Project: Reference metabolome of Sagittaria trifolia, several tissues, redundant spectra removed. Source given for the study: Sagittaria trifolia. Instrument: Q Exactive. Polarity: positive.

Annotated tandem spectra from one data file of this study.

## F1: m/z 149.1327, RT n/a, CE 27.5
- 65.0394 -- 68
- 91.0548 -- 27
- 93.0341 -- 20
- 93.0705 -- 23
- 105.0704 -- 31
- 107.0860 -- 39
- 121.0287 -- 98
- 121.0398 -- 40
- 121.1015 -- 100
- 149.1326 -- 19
The ion is C11H17+.

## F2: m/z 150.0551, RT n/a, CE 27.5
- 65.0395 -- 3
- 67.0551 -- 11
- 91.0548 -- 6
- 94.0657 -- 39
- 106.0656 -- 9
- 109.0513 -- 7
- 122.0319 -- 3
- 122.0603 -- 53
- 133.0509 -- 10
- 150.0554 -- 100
The ion is C8H8NO2+. Class: Pyridines and derivatives.

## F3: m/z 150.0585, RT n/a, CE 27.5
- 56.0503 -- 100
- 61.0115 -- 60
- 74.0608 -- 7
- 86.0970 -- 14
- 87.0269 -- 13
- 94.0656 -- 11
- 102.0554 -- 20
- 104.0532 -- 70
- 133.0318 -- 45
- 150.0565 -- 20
Methionine, C5H11NO2S, [M+H]+, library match (level 2). SMILES CSCCC(N)C(=O)O. Belongs to Organic acids and derivatives > Carboxylic acids and derivatives.

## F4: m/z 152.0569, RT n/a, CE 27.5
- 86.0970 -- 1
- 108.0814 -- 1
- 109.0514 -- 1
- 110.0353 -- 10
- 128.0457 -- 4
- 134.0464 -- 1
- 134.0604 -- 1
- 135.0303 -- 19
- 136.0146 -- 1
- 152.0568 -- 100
C5H5N5O, seen as [M+H]+. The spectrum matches guanine, n1c(N)[nH]c2nc[nH]c2c1=O (MSI level 2). Belongs to Organoheterocyclic compounds / Imidazopyrimidines.

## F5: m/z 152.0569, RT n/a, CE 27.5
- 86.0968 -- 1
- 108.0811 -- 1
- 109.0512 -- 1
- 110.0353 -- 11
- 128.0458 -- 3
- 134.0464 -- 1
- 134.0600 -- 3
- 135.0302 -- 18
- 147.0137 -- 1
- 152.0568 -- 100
[M+H]+, C5H5N5O, c1nc2[nH]c(N)nc(=O)c2[nH]1, guanine [level 2]. Belongs to Imidazopyrimidines.

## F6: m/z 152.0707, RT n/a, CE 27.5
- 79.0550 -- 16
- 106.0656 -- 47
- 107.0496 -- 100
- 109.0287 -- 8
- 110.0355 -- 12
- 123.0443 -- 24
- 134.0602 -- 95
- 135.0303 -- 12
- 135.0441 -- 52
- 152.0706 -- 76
[M+H-H2O]+, C8H11NO3, NCC(O)c1ccc(O)c(O)c1, Norepinephrine [level 2]. Compound class: Benzenoids > Phenols.

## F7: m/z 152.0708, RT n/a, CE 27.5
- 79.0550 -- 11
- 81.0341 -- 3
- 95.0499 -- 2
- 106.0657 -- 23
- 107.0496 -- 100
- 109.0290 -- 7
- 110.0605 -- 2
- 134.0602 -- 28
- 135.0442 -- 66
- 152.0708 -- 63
Level 2: Norepinephrine | C8H11NO3 | [M+H-H2O]+ | NCC(O)c1ccc(O)c(O)c1. Belongs to Benzenoids / Phenols.

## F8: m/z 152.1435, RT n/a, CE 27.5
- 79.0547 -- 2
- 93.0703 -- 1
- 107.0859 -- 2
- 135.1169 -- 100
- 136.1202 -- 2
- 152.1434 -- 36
The ion is C10H18N+. Class: Organonitrogen compounds.

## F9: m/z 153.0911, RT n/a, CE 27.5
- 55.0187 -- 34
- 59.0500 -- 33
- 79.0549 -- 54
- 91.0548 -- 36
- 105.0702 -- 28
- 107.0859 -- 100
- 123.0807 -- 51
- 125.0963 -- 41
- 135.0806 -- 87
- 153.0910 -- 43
The ion is C9H13O2+.

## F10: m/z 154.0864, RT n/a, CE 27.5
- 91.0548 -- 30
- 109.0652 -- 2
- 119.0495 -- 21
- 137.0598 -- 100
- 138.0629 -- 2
The ion is C8H12NO2+.

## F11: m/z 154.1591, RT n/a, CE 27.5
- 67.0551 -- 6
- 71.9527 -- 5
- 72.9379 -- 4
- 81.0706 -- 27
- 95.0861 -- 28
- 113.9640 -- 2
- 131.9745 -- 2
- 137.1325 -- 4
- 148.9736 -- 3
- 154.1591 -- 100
The ion is C10H20N+.

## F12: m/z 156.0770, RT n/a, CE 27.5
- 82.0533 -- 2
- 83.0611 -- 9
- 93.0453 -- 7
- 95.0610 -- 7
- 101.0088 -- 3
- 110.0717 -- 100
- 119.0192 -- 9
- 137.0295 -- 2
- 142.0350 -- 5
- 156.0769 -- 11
C6H9N3O2, seen as [M+H]+. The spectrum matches histidine, NC(Cc1c[nH]cn1)C(=O)O (MSI level 2). (Carboxylic acids and derivatives)

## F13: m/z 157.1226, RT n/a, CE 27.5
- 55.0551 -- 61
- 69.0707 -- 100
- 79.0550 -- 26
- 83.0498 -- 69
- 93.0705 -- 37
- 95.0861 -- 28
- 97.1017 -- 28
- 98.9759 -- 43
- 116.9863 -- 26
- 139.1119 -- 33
Ion C9H17O2+, likely [M+H]+ of C9H16O2; structure open. Class: Lactones.
Chance of each structure for C9H16O2 [M+H]+: 7% Hept-trans-2-en-1-yl acetate, CCCCC=CCOC(C)=O; 6% hex-2-en-1-yl propanoate, CCCC=CCOC(=O)CC; 4% Delta-nonalactone, CCCCC1CCCC(=O)O1; 3% Allyl hexanoate, C=CCOC(=O)CCCCC; 80% not listed

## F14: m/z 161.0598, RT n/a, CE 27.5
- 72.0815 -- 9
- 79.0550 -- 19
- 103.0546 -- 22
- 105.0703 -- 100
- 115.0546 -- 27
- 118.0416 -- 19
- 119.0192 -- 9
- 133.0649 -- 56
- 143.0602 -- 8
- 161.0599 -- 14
The ion is C10H9O2+.
Chance of each structure for C10H8O2 [M+H]+: 9% Viburtinal, Cc1cocc2c(C=O)ccc1-2; 4% 3-methyl-1-benzofuran-7-carbaldehyde, Cc1coc2c(C=O)cccc12; 87% not listed

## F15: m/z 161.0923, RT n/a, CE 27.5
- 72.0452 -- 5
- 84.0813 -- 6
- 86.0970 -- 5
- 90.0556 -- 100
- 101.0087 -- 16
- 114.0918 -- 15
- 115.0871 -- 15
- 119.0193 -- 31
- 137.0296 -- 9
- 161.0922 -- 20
Ion C6H13N2O3+, likely [M+H]+ of C6H12N2O3; structure open. Class: Carboxylic acids and derivatives.
Chance of each structure for C6H12N2O3 [M+H]+: 39% alanyl-L-alanine, CC(N)C(=O)NC(C)C(=O)O; 61% not listed

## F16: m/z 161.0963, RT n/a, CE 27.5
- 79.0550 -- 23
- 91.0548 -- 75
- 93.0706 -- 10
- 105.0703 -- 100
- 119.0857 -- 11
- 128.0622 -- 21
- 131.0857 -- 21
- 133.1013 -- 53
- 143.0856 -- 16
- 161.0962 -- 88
The ion is C11H13O+.

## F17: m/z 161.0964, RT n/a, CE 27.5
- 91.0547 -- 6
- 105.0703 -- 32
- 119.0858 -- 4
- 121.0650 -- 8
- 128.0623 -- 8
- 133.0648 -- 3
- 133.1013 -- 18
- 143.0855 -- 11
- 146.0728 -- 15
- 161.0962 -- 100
The ion is C11H13O+.
Chance of each structure: 4% 2,8-dimethyl-3,4-dihydro-2H-chromen-4-ol, Cc1cccc2c1OC(C)CC2O as [M+H-H2O]+; 3% 2,6-dimethyl-2H-chromene, Cc1ccc2c(c1)C=CC(C)O2 as [M+H]+; 3% 2,7-dimethyl-2H-chromene, Cc1ccc2c(c1)OC(C)C=C2 as [M+H]+; 3% Cc1ccc2c(c1)C(O)C(C)CO2 as [M+H-H2O]+ (in silico); 87% not listed

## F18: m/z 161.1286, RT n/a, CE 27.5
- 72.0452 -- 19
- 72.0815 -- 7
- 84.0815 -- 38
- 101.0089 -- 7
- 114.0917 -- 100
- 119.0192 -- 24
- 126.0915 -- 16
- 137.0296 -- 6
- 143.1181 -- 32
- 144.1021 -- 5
The ion is C7H17N2O2+. Class: Carboxylic acids and derivatives.

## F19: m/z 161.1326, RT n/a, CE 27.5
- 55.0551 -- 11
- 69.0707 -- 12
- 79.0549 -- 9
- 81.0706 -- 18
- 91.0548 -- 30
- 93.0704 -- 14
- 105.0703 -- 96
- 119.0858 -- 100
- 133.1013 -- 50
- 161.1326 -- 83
The ion is C12H17+.

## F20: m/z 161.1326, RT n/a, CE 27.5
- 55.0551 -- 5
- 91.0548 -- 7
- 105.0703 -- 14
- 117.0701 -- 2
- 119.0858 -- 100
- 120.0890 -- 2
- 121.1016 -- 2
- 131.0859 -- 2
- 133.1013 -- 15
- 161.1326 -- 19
The ion is C12H17+.

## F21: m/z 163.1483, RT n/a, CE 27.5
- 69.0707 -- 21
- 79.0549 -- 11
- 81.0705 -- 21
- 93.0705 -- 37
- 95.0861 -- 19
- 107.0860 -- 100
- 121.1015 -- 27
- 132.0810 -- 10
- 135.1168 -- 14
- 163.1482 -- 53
The ion is C12H19+.

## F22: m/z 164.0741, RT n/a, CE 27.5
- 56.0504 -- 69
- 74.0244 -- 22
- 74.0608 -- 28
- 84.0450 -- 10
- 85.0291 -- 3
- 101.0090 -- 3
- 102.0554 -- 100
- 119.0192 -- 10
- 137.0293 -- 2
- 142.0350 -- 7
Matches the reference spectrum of S-methylmethionine. Formula C6H14NO2S, ion [M]+, structure C[S+](C)CCC(N)C(=O)O. Compound class: Carboxylic acids and derivatives.

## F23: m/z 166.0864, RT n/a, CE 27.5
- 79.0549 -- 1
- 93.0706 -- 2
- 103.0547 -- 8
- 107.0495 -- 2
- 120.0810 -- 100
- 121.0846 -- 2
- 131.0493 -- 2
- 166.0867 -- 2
Putatively Phenylalanine (C9H11NO2, [M+H]+): NC(Cc1ccccc1)C(=O)O. Compound class: Carboxylic acids and derivatives.

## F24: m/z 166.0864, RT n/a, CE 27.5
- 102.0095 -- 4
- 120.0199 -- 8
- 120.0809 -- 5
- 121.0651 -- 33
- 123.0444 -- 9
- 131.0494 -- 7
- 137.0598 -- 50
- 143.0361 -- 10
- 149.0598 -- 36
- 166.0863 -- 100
The ion is C9H12NO2+. Class: Tetrahydroisoquinolines.

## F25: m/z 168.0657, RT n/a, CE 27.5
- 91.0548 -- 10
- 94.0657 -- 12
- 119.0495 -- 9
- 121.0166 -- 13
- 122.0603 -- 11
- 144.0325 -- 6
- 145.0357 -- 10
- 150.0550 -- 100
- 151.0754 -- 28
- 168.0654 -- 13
Ion C8H10NO3+, likely [M+H]+ of C8H9NO3; structure open.
Chance of each structure for C8H9NO3 [M+H]+: 26% Pyridoxal, Cc1ncc(CO)c(C=O)c1O; 3% 3-hydroxy-2-(1,3-oxazol-4-ylmethylidene)butanal, CC(O)C(C=O)=Cc1cocn1; 71% not listed

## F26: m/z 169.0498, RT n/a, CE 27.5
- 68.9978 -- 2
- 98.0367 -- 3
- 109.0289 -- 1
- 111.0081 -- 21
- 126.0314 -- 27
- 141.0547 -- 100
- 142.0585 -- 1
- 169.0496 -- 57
Ion C8H9O4+, likely [M+H]+ of C8H8O4; structure open.
Chance of each structure for C8H8O4 [M+H]+: 30% 2,6-Dimethoxyquinone, COC1=CC(=O)C=C(OC)C1=O; 17% 2,5-Dimethoxy-1,4-benzoquinone, COC1=CC(=O)C(OC)=CC1=O; 9% 4,5-dimethoxycyclohexa-3,5-diene-1,2-dione, COC1=CC(=O)C(=O)C=C1OC; 5% 3,5-dimethoxycyclohexa-3,5-diene-1,2-dione, COC1=CC(=O)C(=O)C(OC)=C1; 39% not listed

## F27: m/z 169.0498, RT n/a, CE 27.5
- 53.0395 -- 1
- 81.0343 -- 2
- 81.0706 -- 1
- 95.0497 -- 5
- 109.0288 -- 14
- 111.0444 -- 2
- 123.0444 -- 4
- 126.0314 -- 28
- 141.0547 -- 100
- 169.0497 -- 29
Ion C8H9O4+, likely [M+H]+ of C8H8O4; structure open.
Chance of each structure for C8H8O4 [M+H]+: 30% 2,6-Dimethoxyquinone, COC1=CC(=O)C=C(OC)C1=O; 17% 2,5-Dimethoxy-1,4-benzoquinone, COC1=CC(=O)C(OC)=CC1=O; 9% 4,5-dimethoxycyclohexa-3,5-diene-1,2-dione, COC1=CC(=O)C(=O)C=C1OC; 5% 3,5-dimethoxycyclohexa-3,5-diene-1,2-dione, COC1=CC(=O)C(=O)C(OC)=C1; 39% not listed

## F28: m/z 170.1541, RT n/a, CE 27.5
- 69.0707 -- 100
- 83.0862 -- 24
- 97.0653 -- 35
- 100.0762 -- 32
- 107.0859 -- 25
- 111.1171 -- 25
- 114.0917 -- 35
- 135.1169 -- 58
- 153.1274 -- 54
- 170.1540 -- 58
The ion is C10H20NO+.

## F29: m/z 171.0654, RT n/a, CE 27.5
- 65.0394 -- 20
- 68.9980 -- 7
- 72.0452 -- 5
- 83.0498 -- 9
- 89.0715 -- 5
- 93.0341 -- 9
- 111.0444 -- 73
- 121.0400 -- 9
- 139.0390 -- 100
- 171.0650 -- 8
Ion C8H11O4+, likely [M+H]+ of C8H10O4; structure open.

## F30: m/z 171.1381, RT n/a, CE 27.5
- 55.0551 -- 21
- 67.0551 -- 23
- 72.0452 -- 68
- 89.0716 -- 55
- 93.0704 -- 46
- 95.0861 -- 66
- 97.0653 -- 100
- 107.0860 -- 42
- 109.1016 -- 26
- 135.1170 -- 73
The ion is C10H19O2+.

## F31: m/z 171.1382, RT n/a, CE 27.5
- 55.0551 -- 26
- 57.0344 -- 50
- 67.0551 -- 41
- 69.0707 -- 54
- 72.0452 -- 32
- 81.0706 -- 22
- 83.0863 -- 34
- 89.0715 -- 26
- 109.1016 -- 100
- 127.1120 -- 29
Ion C10H19O2+, likely [M+H]+ of C10H18O2; structure open.

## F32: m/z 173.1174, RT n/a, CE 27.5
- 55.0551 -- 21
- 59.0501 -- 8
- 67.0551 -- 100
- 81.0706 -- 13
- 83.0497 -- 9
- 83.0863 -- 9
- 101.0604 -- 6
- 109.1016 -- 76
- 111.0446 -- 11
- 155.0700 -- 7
Ion C9H17O3+, likely [M+H]+ of C9H16O3; structure open.
Chance of each structure for C9H16O3 [M+H]+: 14% FA 9:1+1O, O=CCCCCCCCC(=O)O; 86% not listed

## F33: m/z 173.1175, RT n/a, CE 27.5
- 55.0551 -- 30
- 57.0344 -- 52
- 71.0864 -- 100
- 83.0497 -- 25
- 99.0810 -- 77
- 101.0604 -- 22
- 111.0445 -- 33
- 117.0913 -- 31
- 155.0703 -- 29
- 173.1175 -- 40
The ion is C9H17O3+.

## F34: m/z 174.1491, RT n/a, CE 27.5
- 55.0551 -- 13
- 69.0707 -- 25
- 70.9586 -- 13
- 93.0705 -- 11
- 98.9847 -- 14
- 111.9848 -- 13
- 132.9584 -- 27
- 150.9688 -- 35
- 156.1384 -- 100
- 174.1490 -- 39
Ion C9H20NO2+, likely [M+H]+ of C9H19NO2; structure open.
Chance of each structure for C9H19NO2 [M+H]+: 49% 9-aminononanoic acid, NCCCCCCCCC(=O)O; 51% not listed

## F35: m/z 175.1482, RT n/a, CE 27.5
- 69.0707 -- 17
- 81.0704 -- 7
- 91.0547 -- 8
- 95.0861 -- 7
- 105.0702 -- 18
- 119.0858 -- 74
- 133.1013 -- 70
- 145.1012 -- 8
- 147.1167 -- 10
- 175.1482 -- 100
The ion is C13H19+.
Chance of each structure for C13H20O [M+H-H2O]+: 12% 2,5,5-trimethyl-1,3,6,7-tetrahydronaphthalen-2-ol, CC1(O)CC=C2C(=CCCC2(C)C)C1; 3% CC1=CC2=CC(O)CC(C)(C)C2CC1 (in silico); 85% not listed

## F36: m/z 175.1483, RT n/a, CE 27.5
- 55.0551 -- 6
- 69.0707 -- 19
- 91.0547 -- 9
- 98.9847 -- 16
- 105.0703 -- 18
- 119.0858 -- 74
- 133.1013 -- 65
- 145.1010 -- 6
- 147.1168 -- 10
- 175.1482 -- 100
The ion is C13H19+.
Chance of each structure for C13H20O [M+H-H2O]+: 12% 2,5,5-trimethyl-1,3,6,7-tetrahydronaphthalen-2-ol, CC1(O)CC=C2C(=CCCC2(C)C)C1; 3% CC1=CC2=CC(O)CC(C)(C)C2CC1 (in silico); 85% not listed

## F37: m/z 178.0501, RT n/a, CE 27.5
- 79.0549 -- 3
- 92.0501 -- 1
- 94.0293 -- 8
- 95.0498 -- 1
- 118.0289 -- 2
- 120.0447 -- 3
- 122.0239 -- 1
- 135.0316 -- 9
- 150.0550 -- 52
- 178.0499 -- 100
Ion C9H8NO3+, likely [M+H]+ of C9H7NO3; structure open.
Chance of each structure for C9H7NO3 [M+H]+: 18% 5-Methoxyisatin, COc1ccc2c(c1)C(=O)C(=O)N2; 82% not listed

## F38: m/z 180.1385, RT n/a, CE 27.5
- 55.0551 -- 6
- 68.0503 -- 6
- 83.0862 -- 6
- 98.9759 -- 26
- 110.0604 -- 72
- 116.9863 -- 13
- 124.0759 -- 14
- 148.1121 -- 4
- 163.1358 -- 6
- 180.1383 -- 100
The ion is C11H18NO+.
